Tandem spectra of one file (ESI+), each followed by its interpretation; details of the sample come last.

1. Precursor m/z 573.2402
VERY STRONG (>50%): 144.0650 [C6H10NO3+] 182.0806 [C9H12NO3+] | STRONG (20-50%): 210.0754 [C10H12NO4+] 227.1019 [C10H15N2O4+] 269.1124 [C12H17N2O5+] | MEDIUM (5-20%): 84.0440 [C4H6NO+] 150.0544 [C8H8NO2+] 161.0919 [C6H13N2O3+] 255.0970 [C11H15N2O5+] 270.0966 [C12H16NO6+] 287.1226 [C12H19N2O6+] 293.1132 353.1334 [C16H21N2O7+] 370.1601 [C16H24N3O7+] 481.1918 [C21H29N4O9+ (C3H8O3 lost)] | WEAK (<5%): 272.1239 [C11H18N3O5+] 338.1350 436.1718
Composition C24H37N4O12+; not identified further. Class: Carboxylic acids and derivatives. RT 3.6 min.

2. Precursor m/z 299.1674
VERY STRONG (>50%): 299.1665 [C16H27O3S+ (precursor)] | MEDIUM (5-20%): 95.0851 [C7H11+] 123.1164 [C9H15+] 131.0156 [C5H7O2S+] 143.0157 [C6H7O2S+] 163.0748 [C10H11O2+] 163.1476 [C12H19+] 173.1320 [C13H17+] 233.1530 [C15H21O2+ (CH6OS lost)] | WEAK (<5%): 81.0694 [C6H9+] 93.0694 [C7H9+] 107.0850 [C8H11+] 119.0156 [C4H7O2S+] 121.0644 [C8H9O+] 121.1008 [C9H13+] 149.1320 [C11H17+] 187.1476 [C14H19+] 191.1425 [C13H19O+]
Tentative composition C16H27O3S+. RT 3.8 min.

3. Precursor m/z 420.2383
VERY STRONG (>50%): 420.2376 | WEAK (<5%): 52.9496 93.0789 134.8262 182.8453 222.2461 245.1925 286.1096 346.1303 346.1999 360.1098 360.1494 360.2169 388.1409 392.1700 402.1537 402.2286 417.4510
No confident match or formula. RT 4.2 min.

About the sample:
Source given for the study: environmental samples
Mass spectrometer: LTQ Orbitrap Elite
Study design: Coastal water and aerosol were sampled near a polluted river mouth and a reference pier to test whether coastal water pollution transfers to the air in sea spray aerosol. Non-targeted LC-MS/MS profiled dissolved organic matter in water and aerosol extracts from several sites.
Latitude and longitude as deposited: 32.87 N, 117.26 W
Method: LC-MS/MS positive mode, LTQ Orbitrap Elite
Extract: PPL solid-phase extraction
Setting: pier ocean water
Material: seawater or river water
Project: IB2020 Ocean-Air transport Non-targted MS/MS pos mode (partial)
